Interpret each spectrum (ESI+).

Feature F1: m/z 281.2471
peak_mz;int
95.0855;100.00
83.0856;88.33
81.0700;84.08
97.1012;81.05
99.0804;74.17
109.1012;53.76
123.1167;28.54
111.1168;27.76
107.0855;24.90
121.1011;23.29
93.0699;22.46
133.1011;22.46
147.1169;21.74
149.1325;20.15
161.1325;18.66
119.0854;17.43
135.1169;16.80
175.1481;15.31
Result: Composition C18H33O2+; not identified further. Estimated probability 1.00. Elutes at 343 s.
Annotated peaks: m/z 81.0700 C6H9+; m/z 83.0856 C6H11+; m/z 93.0699 C7H9+; m/z 95.0855 C7H11+; m/z 97.1012 C7H13+; m/z 99.0804 C6H11O+; m/z 107.0855 C8H11+; m/z 109.1012 C8H13+; m/z 111.1168 C8H15+; m/z 119.0854 C9H11+; m/z 121.1011 C9H13+; m/z 123.1167 C9H15+; m/z 133.1011 C10H13+; m/z 135.1169 C10H15+; m/z 147.1169 C11H15+; m/z 149.1325 C11H17+

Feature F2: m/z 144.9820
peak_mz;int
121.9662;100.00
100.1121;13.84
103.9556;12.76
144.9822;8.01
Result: No confident match or formula. Elutes at 338 s.

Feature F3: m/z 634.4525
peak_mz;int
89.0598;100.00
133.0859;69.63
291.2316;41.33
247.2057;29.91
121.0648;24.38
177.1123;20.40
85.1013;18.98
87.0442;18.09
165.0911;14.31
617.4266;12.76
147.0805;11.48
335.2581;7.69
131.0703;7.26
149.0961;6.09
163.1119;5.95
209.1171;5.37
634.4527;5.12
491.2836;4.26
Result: C33H60O10, seen as [M+NH4]+. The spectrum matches Nonoxynol-9, C(CC)CCCCCCc1ccc(OCCOCCOCCOCCOCCOCCOCCOCCOCCO)cc1 (MSI level 2). Elutes at 334 s.
Annotated peaks: m/z 85.1013 C6H13+ from *CCCCCC; m/z 87.0442 C4H7O2+; m/z 89.0598 C4H9O2+ from *CCOCCO; m/z 121.0648 C8H9O+; m/z 131.0703 C6H11O3+; m/z 133.0859 C6H13O3+ from *CCOCCOCCO; m/z 147.0805 C10H11O+; m/z 149.0961 C10H13O+; m/z 163.1119 C11H15O+; m/z 165.0911 C10H13O2+; m/z 177.1123 C8H17O4+ from *CCOCCOCCOCCO; m/z 209.1171 C12H17O3+; m/z 247.2057 C17H27O+ from *CCOc1ccc(CCCCCCCCC)cc1; m/z 291.2316 C19H31O2+ from *CCOCCOc1ccc(CCCCCCCCC)cc1; m/z 335.2581 C21H35O3+ from *CCOCCOCCOc1ccc(CCCCCCCCC)cc1; m/z 491.2836 C24H43O10+ from *c1ccc(OCCOCCOCCOCCOCCOCCOCCOCCOCCO)cc1; m/z 617.4266 C33H61O10+ (NH3 lost); m/z 634.4527 C33H64NO10+ precursor

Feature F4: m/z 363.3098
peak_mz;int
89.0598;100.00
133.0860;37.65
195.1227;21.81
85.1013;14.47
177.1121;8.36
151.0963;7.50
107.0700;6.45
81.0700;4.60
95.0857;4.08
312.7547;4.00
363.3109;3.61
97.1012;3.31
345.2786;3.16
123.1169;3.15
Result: Composition C20H43O5+; not identified further. Estimated probability 1.00. Elutes at 349 s.
Annotated peaks: m/z 81.0700 C6H9+; m/z 85.1013 C6H13+; m/z 95.0857 C7H11+; m/z 107.0700 C4H11O3+; m/z 151.0963 C6H15O4+; m/z 195.1227 C8H19O5+; m/z 363.3109 C20H43O5+ precursor

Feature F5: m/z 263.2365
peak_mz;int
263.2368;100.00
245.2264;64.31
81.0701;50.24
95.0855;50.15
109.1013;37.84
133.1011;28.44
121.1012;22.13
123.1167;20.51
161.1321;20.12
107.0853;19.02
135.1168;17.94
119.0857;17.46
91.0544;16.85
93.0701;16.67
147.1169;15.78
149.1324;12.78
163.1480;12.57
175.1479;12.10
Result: Composition C18H31O+; not identified further. Estimated probability 1.00. Elutes at 348 s.
Annotated peaks: m/z 81.0701 C6H9+; m/z 91.0544 C7H7+; m/z 93.0701 C7H9+; m/z 95.0855 C7H11+; m/z 107.0853 C8H11+; m/z 109.1013 C8H13+; m/z 119.0857 C9H11+; m/z 121.1012 C9H13+; m/z 123.1167 C9H15+; m/z 133.1011 C10H13+; m/z 135.1168 C10H15+; m/z 147.1169 C11H15+; m/z 149.1324 C11H17+; m/z 161.1321 C12H17+; m/z 163.1480 C12H19+; m/z 175.1479 C13H19+ (C5H12O lost); m/z 245.2264 C18H29+ (H2O lost); m/z 263.2368 C18H31O+ precursor

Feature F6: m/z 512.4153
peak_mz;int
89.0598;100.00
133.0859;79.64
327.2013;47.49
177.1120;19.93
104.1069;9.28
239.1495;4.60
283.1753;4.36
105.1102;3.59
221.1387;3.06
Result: Likely formula C26H54O8 ([M+NH4]+, ion C26H58NO8+). Estimated probability 0.96. Elutes at 341 s.
Annotated peaks: m/z 89.0598 C4H9O2+; m/z 133.0859 C6H13O3+; m/z 177.1120 C8H17O4+; m/z 239.1495 C10H23O6+; m/z 283.1753 C12H27O7+; m/z 327.2013 C14H31O8+
Candidates for C26H54O8 [M+NH4]+, with the chance of each: 0.30 Dodecylheptaglycol, CCCCCCCCCCCCOCCOCCOCCOCCOCCOCCOCCO; 0.05 CCCCCCCCCCC(C)OCCOCCOCCOCCOCCOCCOCCO (in silico); 0.65 none of these

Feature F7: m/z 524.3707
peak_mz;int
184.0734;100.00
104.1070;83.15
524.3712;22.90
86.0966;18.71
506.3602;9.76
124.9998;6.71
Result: lysophosphatidylcholine; LPC 18:0; C26H54NO7P; [M+H]+. Elutes at 334 s.
Annotated peaks: m/z 86.0966 C5H12N+; m/z 104.1070 C5H14NO+; m/z 124.9998 C2H6O4P+; m/z 184.0734 C5H15NO4P+; m/z 506.3602 C26H53NO6P+ (H2O lost); m/z 524.3712 C26H55NO7P+ precursor

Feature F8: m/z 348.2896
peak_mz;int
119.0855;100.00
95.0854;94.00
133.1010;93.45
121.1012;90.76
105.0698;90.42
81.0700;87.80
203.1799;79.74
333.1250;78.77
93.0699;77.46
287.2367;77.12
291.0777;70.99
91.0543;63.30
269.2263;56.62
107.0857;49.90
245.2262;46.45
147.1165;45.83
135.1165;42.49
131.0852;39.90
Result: Level 3: C22H37NO2 | [M+H]+ | NAE 20:4 or isomer. Elutes at 341 s.
Annotated peaks: m/z 81.0700 C6H9+; m/z 91.0543 C7H7+; m/z 93.0699 C7H9+; m/z 95.0854 C7H11+; m/z 105.0698 C8H9+; m/z 107.0857 C8H11+; m/z 119.0855 C9H11+; m/z 121.1012 C9H13+; m/z 131.0852 C10H11+; m/z 133.1010 C10H13+; m/z 135.1165 C10H15+; m/z 147.1165 C11H15+; m/z 203.1799 C15H23+; m/z 245.2262 C18H29+; m/z 269.2263 C20H29+ (C2H9NO2 lost); m/z 287.2367 C20H31O+ (C2H7NO lost)

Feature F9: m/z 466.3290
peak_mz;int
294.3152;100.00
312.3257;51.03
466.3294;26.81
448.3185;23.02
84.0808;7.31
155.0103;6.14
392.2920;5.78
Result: Likely formula C23H48NO6P ([M+H]+, ion C23H49NO6P+). Class: Glycerophospholipids. Estimated probability 0.97. Elutes at 341 s.
Annotated peaks: m/z 84.0808 C5H10N+; m/z 155.0103 C3H8O5P+; m/z 294.3152 C20H40N+; m/z 312.3257 C20H42NO+; m/z 392.2920 C20H43NO4P+ (C3H6O2 lost); m/z 448.3185 C23H47NO5P+ (H2O lost); m/z 466.3294 C23H49NO6P+ precursor

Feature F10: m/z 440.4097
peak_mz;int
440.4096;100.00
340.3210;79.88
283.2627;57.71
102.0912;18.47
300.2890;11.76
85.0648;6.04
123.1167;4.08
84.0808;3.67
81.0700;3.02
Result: Likely formula C27H53NO3 ([M+H]+, ion C27H54NO3+). Estimated probability 0.98. Elutes at 347 s.
Annotated peaks: m/z 84.0808 C5H10N+; m/z 85.0648 C5H9O+; m/z 102.0912 C5H12NO+; m/z 123.1167 C9H15+; m/z 283.2627 C18H35O2+; m/z 300.2890 C18H38NO2+; m/z 340.3210 C21H42NO2+; m/z 440.4096 C27H54NO3+ precursor
Candidates for C27H53NO3 [M+H]+, with the chance of each: 0.20 CCCCCCCCCCCCCCCC(=O)OCCN1C(C)(C)CC(O)CC1(C)C (in silico); 0.80 none of these

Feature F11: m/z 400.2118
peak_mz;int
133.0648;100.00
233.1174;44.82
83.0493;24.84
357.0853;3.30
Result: Likely formula C23H26O5 ([M+NH4]+, ion C23H30NO5+). Estimated probability 0.95. Elutes at 333 s.
Annotated peaks: m/z 83.0493 C5H7O+; m/z 133.0648 C9H9O+; m/z 233.1174 C14H17O3+

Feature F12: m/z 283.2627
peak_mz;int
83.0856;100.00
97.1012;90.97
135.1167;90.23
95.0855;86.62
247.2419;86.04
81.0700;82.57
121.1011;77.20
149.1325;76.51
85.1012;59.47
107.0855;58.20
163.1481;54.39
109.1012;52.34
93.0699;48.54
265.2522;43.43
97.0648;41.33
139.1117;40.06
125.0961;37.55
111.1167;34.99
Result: Composition C18H35O2+; not identified further. Estimated probability 1.00. Elutes at 338 s.
Annotated peaks: m/z 81.0700 C6H9+; m/z 83.0856 C6H11+; m/z 85.1012 C6H13+; m/z 93.0699 C7H9+; m/z 95.0855 C7H11+; m/z 97.0648 C6H9O+; m/z 97.1012 C7H13+; m/z 107.0855 C8H11+; m/z 109.1012 C8H13+; m/z 111.1167 C8H15+; m/z 121.1011 C9H13+; m/z 125.0961 C8H13O+; m/z 135.1167 C10H15+; m/z 139.1117 C9H15O+; m/z 149.1325 C11H17+; m/z 247.2419 C18H31+ (2 H2O lost); m/z 265.2522 C18H33O+ (H2O lost)

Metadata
Sample origin: Homo sapiens
Mass spectrometer: Q Exactive
Sample: method: C18 reverse phase, ESI positive, Q Exactive; extract: methanol-water (1:1); clinical group: no disease reported; material: tooth powder
Data set: phase2 1000 teeth
